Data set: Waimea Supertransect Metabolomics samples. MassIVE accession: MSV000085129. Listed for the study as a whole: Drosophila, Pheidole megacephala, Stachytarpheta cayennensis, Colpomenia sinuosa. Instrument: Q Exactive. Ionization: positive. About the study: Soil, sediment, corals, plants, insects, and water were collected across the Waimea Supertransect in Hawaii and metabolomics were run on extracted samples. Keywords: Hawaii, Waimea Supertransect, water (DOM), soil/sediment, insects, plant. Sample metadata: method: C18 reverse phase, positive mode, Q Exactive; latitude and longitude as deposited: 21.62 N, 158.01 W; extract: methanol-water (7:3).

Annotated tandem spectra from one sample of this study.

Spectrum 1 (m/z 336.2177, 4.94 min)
85.065 11 (C5H9O+) | 95.086 9 (C7H11+) | 107.086 9 (C8H11+) | 119.086 8 (C9H11+) | 121.065 11 (C8H9O+) | 121.101 9 | 135.081 15 (C9H11O+) | 137.060 9 (C8H9O2+ (C11H21NO2 lost)) | 149.096 40 (C10H13O+ (C9H17NO3 lost)) | 149.133 15 (C11H17+ (C8H13NO4 lost)) | 173.133 100 (C13H17+ (C6H13NO4 lost)) | 191.143 36 (C13H19O+ (C6H11NO3 lost)) | 241.159 9 (C17H21O+ (C2H9NO3 lost)) | 255.174 27 (C18H23O+ (CH7NO3 lost)) | 283.169 35 (C19H23O2+ (2 H2O + NH3 lost)) | 301.180 49 (C19H25O3+ (H2O + NH3 lost)) | 318.215 8 | 319.190 83 (C19H27O4+ (NH3 lost))
Likely formula C19H26O4 ([M+NH4]+, ion C19H30NO4+). (p = 0.99)

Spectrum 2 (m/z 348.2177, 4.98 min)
107.086 6 (C8H11+) | 119.086 7 (C9H11+) | 131.086 4 (C10H11+) | 135.081 16 (C9H11O+) | 147.081 6 (C10H11O+) | 159.117 4 (C12H15+ (C8H15NO4 lost)) | 161.097 5 (C11H13O+ (C9H17NO3 lost)) | 167.107 5 (C10H15O2+ (C10H15NO2 lost)) | 203.143 31 (C14H19O+ (C6H11NO3 lost)) | 211.148 18 (C16H19+ (C4H11NO4 lost)) | 239.180 6 (C18H23+ (C2H7NO4 lost)) | 257.154 12 (C17H21O2+ (C3H9NO2 lost)) | 267.175 11 (C19H23O+ (CH7NO3 lost)) | 285.185 36 (C19H25O2+ (CH5NO2 lost)) | 295.168 10 | 313.180 44 (C20H25O3+ (H2O + NH3 lost)) | 331.190 100 (C20H27O4+ (NH3 lost)) | 348.222 5 (C20H30NO4+ precursor)
Likely formula C20H26O4 ([M+NH4]+, ion C20H30NO4+). (p = 0.94)

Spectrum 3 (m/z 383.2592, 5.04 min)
81.071 23 (C6H9+) | 95.086 16 (C7H11+) | 105.070 19 (C8H9+) | 107.086 21 (C8H11+) | 109.102 100 (C8H13+) | 119.086 15 (C9H11+) | 121.102 9 | 133.102 11 (C10H13+) | 143.085 13 (C11H11+) | 145.102 15 (C11H13+) | 157.102 10 (C12H13+) | 159.117 16 (C12H15+) | 179.071 27 (C10H11O3+) | 185.133 10 (C14H17+ (C11H18O3 lost)) | 301.182 10 (C19H25O3+ (C6H10 lost)) | 337.252 15 (C24H33O+ (CH2O2 lost)) | 365.248 23 (C25H33O2+ (H2O lost)) | 383.259 61 (C25H35O3+ precursor)
Ion formula probably C25H35O3+. (p = 0.83)

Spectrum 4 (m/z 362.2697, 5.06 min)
119.086 5 (C9H11+) | 121.102 6 | 135.081 6 (C9H11O+) | 151.040 4 | 171.118 7 (C13H15+ (C9H21NO3 lost)) | 189.128 17 (C13H17O+ (C9H19NO2 lost)) | 205.159 22 (C14H21O+ (C8H15NO2 lost)) | 207.175 3 | 217.123 5 (C14H17O2+ (C8H19NO lost)) | 281.156 4 | 299.201 8 (C20H27O2+ (C2H9NO lost)) | 309.150 9 | 317.175 4 | 317.211 100 (C20H29O3+ (C2H7N lost)) | 327.161 12 | 327.196 4 | 344.229 4 | 345.172 8
The ion is C22H36NO3+. (p = 1.00).
Structure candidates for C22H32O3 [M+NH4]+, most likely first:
  Medrysone, CC(=O)C1CCC2C3CC(C)C4=CC(=O)CCC4(C)C3C(O)CC12C, p=48%
  other, p=52%

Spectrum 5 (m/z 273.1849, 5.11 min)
95.086 9 (C7H11+ (C11H14O2 lost)) | 119.086 7 (C9H11+ (C9H14O2 lost)) | 135.081 8 (C9H11O+ (C9H14O lost)) | 145.101 9 (C11H13+ (C7H12O2 lost)) | 147.117 10 (C11H15+ (C7H10O2 lost)) | 157.102 7 (C12H13+ (C6H12O2 lost)) | 159.117 7 (C12H15+ (C6H10O2 lost)) | 171.117 9 (C13H15+ (C5H10O2 lost)) | 175.111 25 (C12H15O+ (C6H10O lost)) | 187.112 7 (C13H15O+ (C5H10O lost)) | 189.127 13 (C13H17O+ (C5H8O lost)) | 199.112 9 (C14H15O+ (C4H10O lost)) | 213.128 10 (C15H17O+ (C3H8O lost)) | 217.122 89 (C14H17O2+ (C4H8 lost)) | 231.175 10 (C16H23O+ (C2H2O lost)) | 255.175 42 (C18H23O+ (H2O lost)) | 255.208 11 | 273.185 100 (C18H25O2+ precursor)
The ion is C18H25O2+. (p = 0.99)

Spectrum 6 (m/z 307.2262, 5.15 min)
83.050 8 | 95.086 11 (C7H11+) | 107.086 8 (C8H11+) | 109.102 9 (C8H13+ (C11H18O3 lost)) | 121.101 9 | 123.117 6 (C9H15+ (C10H16O3 lost)) | 135.081 18 (C9H11O+ (C10H20O2 lost)) | 135.117 7 (C10H15+ (C9H16O3 lost)) | 137.096 6 (C9H13O+ (C10H18O2 lost)) | 147.117 6 (C11H15+ (C8H16O3 lost)) | 177.127 6 (C12H17O+ (C7H14O2 lost)) | 187.148 8 (C14H19+ (C5H12O3 lost)) | 205.159 10 | 243.211 13 (C18H27+ (CH2O2 + H2O lost)) | 261.221 13 (C18H29O+ (CH2O2 lost)) | 271.205 21 (C19H27O+ (2 H2O lost)) | 289.216 100 (C19H29O2+ (H2O lost)) | 307.227 36 (C19H31O3+ precursor)
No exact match. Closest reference: FA 18:2;O3 ([M+H-2H2O]+ 293.2111), shifted by +14.0157 (+CH2). That gives C19H31O3+. The link is tentative.

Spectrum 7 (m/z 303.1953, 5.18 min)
95.086 17 (C7H11+) | 105.070 13 (C8H9+ (C11H18O3 lost)) | 107.086 16 (C8H11+ (C11H16O3 lost)) | 109.102 19 (C8H13+ (C11H14O3 lost)) | 119.086 17 (C9H11+ (C10H16O3 lost)) | 121.065 12 (C8H9O+ (C11H18O2 lost)) | 121.101 14 | 133.101 14 (C10H13+ (C9H14O3 lost)) | 145.101 17 (C11H13+ (C8H14O3 lost)) | 147.116 13 (C11H15+ (C8H12O3 lost)) | 159.117 11 (C12H15+ (C7H12O3 lost)) | 173.133 12 (C13H17+ (C6H10O3 lost)) | 175.148 14 (C13H19+ (C6H8O3 lost)) | 187.148 14 (C14H19+ (C5H8O3 lost)) | 243.175 25 (C17H23O+ (C2H4O2 lost)) | 257.191 15 (C18H25O+ (CH2O2 lost)) | 285.185 32 (C19H25O2+ (H2O lost)) | 303.195 100 (C19H27O3+ precursor)
The ion is C19H27O3+. (p = 0.99)

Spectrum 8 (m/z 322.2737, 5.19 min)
95.086 5 (C7H11+) | 109.102 4 (C8H13+) | 119.086 4 | 121.101 4 | 133.101 5 (C10H13+ (C10H23NO2 lost)) | 147.117 3 | 161.132 5 (C12H17+ (C8H19NO2 lost)) | 175.148 8 (C13H19+ (C7H17NO2 lost)) | 185.133 5 | 201.164 5 | 203.143 24 | 217.195 16 (C16H25+ (C4H11NO2 lost)) | 231.211 14 (C17H27+ (C3H9NO2 lost)) | 241.195 14 (C18H25+ (C2H11NO2 lost)) | 259.206 53 (C18H27O+ (C2H9NO lost)) | 277.216 100 (C18H29O2+ (C2H7N lost)) | 322.274 7 (C20H36NO2+ precursor)
The ion is C20H36NO2+. (p = 1.00)
